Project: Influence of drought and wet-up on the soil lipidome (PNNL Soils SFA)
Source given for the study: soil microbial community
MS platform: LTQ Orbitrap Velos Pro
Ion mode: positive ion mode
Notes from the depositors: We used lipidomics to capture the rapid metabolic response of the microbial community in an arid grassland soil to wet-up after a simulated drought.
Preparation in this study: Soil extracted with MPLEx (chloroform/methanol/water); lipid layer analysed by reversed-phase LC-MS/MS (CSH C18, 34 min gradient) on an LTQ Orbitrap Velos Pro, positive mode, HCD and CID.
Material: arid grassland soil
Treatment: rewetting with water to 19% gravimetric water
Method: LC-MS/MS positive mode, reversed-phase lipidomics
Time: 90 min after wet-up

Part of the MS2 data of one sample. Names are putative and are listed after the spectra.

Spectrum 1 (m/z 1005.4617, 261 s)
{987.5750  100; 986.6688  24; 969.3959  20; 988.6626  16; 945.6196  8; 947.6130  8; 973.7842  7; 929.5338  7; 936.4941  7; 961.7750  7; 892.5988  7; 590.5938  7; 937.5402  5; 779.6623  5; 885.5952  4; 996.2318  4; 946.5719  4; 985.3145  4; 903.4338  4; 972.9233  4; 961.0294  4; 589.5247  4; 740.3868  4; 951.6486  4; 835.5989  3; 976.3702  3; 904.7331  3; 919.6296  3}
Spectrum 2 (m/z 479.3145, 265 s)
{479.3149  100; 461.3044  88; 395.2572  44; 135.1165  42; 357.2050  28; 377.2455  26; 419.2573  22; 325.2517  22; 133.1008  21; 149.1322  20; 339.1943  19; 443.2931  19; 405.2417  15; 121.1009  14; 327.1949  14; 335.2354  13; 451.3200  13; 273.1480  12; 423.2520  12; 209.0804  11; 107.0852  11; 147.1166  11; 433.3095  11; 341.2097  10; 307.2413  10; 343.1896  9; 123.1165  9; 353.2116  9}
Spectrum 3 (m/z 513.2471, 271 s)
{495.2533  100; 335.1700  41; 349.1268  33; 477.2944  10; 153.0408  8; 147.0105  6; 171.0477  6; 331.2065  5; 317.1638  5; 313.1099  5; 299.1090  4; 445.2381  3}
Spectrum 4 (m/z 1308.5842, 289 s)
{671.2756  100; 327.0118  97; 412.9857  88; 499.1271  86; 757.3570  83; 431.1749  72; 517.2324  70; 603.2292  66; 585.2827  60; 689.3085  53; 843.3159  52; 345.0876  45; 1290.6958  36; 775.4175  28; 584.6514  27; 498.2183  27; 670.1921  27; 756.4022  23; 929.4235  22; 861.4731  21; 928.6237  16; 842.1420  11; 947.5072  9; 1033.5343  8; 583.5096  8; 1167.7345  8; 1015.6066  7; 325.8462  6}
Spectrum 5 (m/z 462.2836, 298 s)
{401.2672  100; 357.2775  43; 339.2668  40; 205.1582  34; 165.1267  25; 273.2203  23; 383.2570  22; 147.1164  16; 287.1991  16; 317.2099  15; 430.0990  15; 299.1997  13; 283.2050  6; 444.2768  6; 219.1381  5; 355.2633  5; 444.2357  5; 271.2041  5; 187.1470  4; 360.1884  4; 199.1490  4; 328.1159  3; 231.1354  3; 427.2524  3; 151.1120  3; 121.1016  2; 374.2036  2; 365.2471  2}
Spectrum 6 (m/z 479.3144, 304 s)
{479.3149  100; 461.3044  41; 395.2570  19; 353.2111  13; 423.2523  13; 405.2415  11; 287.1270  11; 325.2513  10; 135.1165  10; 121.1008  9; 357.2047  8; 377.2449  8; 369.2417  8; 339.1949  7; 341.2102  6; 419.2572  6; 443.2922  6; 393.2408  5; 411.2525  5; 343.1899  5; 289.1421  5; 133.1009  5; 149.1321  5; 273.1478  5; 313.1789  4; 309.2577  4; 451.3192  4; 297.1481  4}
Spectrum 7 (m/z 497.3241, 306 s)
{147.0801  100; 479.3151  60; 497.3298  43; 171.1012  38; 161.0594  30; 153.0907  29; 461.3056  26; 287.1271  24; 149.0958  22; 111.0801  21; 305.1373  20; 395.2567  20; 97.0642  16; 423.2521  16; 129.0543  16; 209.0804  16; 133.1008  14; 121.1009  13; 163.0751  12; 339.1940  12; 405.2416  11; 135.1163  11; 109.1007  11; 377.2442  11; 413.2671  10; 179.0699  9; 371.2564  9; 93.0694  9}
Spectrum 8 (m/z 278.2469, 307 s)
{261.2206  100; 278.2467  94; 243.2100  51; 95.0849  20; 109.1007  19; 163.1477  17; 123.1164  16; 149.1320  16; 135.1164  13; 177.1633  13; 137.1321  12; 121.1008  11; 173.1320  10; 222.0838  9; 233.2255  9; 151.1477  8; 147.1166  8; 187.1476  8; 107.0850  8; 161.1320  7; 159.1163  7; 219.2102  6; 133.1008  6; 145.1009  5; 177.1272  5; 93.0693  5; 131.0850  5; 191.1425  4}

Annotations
1 (1005.4617): Not annotated.
2 (479.3145): Composition C31H43O4+; not identified further. This ion alone may not settle the call.
Peak assignments: 479.3149 C31H43O4+ precursor; 461.3044 C31H41O3+ (H2O lost); 451.3200 C30H43O3+ (CO lost); 443.2931 C31H39O2+ (2 H2O lost); 433.3095 C30H41O2+ (CH2O2 lost); 423.2520 C27H35O4+ (C4H8 lost); 419.2573 C28H35O3+ (C3H8O lost); 405.2417 C27H33O3+ (C4H10O lost); 395.2572 C26H35O3+ (C5H8O lost); 377.2455 C26H33O2+ (C5H10O2 lost); 357.2050 C22H29O4+ (C9H14 lost); 343.1896 C21H27O4+ (C10H16 lost); 341.2097 C22H29O3+ (C9H14O lost); 339.1943 C22H27O3+ (C9H16O lost); 335.2354 C24H31O+ (C7H12O3 lost); 327.1949 C21H27O3+ (C10H16O lost); 325.2517 C23H33O+ (C8H10O3 lost); 307.2413 C23H31+ (C8H12O4 lost); 273.1480 C17H21O3+; 209.0804 C11H13O4+; 149.1322 C11H17+; 147.1166 C11H15+; 135.1165 C10H15+; 133.1008 C10H13+; 123.1165 C9H15+; 121.1009 C9H13+; 107.0852 C8H11+
3 (513.2471): Not annotated.
4 (1308.5842): No annotation.
5 (462.2836): Best ion formula, uncertain: C26H40NO6+.
Peak assignments: 401.2672 C25H37O4+ (CH3NO2 lost); 383.2570 C25H35O3+ (CH5NO3 lost); 357.2775 C24H37O2+ (C2H3NO4 lost); 355.2633 C24H35O2+ (C2H5NO4 lost); 339.2668 C24H35O+ (C2H5NO5 lost); 317.2099 C20H29O3+ (C6H11NO3 lost); 299.1997 C20H27O2+ (C6H13NO4 lost); 287.1991 C19H27O2+ (C7H13NO4 lost); 283.2050 C20H27O+ (C6H13NO5 lost); 273.2203 C19H29O+ (C7H11NO5 lost); 271.2041 C19H27O+ (C7H13NO5 lost); 219.1381 C14H19O2+; 205.1582 C14H21O+; 187.1470 C14H19+; 165.1267 C11H17O+; 147.1164 C11H15+
6 (479.3144): Composition C31H43O4+; not identified further. This ion alone may not settle the call. (p = 0.94).
Peak assignments: 479.3149 C31H43O4+ precursor; 461.3044 C31H41O3+ (H2O lost); 451.3192 C30H43O3+ (CO lost); 443.2922 C31H39O2+ (2 H2O lost); 423.2523 C27H35O4+ (C4H8 lost); 419.2572 C28H35O3+ (C3H8O lost); 411.2525 C26H35O4+ (C5H8 lost); 405.2415 C27H33O3+ (C4H10O lost); 395.2570 C26H35O3+ (C5H8O lost); 393.2408 C26H33O3+ (C5H10O lost); 377.2449 C26H33O2+ (C5H10O2 lost); 369.2417 C24H33O3+ (C7H10O lost); 357.2047 C22H29O4+ (C9H14 lost); 353.2111 C23H29O3+ (C8H14O lost); 343.1899 C21H27O4+ (C10H16 lost); 341.2102 C22H29O3+ (C9H14O lost); 339.1949 C22H27O3+ (C9H16O lost); 325.2513 C23H33O+ (C8H10O3 lost); 313.1789 C20H25O3+ (C11H18O lost); 309.2577 C23H33+ (C8H10O4 lost); 297.1481 C19H21O3+ (C12H22O lost); 289.1421 C17H21O4+ (C14H22 lost); 287.1270 C17H19O4+ (C14H24 lost); 273.1478 C17H21O3+; 149.1321 C11H17+; 135.1165 C10H15+; 133.1009 C10H13+; 121.1008 C9H13+
7 (497.3241): Composition C31H45O5+; not identified further. (p = 0.98).
Peak assignments: 497.3298 C31H45O5+ precursor; 479.3151 C31H43O4+ (H2O lost); 423.2521 C27H35O4+ (C4H10O lost); 413.2671 C26H37O4+ (C5H8O lost); 395.2567 C26H35O3+ (C5H10O2 lost); 371.2564 C24H35O3+ (C7H10O2 lost); 339.1940 C22H27O3+ (C9H18O2 lost); 305.1373 C17H21O5+ (C14H24 lost); 287.1271 C17H19O4+; 209.0804 C11H13O4+; 179.0699 C10H11O3+; 171.1012 C9H15O3+; 163.0751 C10H11O2+; 161.0594 C10H9O2+; 153.0907 C9H13O2+; 149.0958 C10H13O+; 147.0801 C10H11O+; 135.1163 C10H15+; 133.1008 C10H13+; 129.0543 C6H9O3+; 121.1009 C9H13+; 111.0801 C7H11O+; 109.1007 C8H13+; 97.0642 C6H9O+; 93.0694 C7H9+
8 (278.2469): Composition C18H32NO+; not identified further. (p = 0.98).
Peak assignments: 278.2467 C18H32NO+ precursor; 261.2206 C18H29O+ (NH3 lost); 243.2100 C18H27+ (H2O + NH3 lost); 233.2255 C17H29+ (CH3NO lost); 219.2102 C16H27+ (C2H5NO lost); 191.1425 C13H19O+ (C5H13N lost); 177.1633 C13H21+ (C5H11NO lost); 177.1272 C12H17O+ (C6H15N lost); 163.1477 C12H19+ (C6H13NO lost); 161.1320 C12H17+ (C6H15NO lost); 151.1477 C11H19+ (C7H13NO lost); 149.1320 C11H17+ (C7H15NO lost); 147.1166 C11H15+ (C7H17NO lost); 145.1009 C11H13+ (C7H19NO lost); 137.1321 C10H17+ (C8H15NO lost); 135.1164 C10H15+ (C8H17NO lost); 133.1008 C10H13+ (C8H19NO lost); 131.0850 C10H11+ (C8H21NO lost); 123.1164 C9H15+ (C9H17NO lost); 121.1008 C9H13+ (C9H19NO lost); 109.1007 C8H13+ (C10H19NO lost); 107.0850 C8H11+ (C10H21NO lost); 95.0849 C7H11+ (C11H21NO lost); 93.0693 C7H9+ (C11H23NO lost)
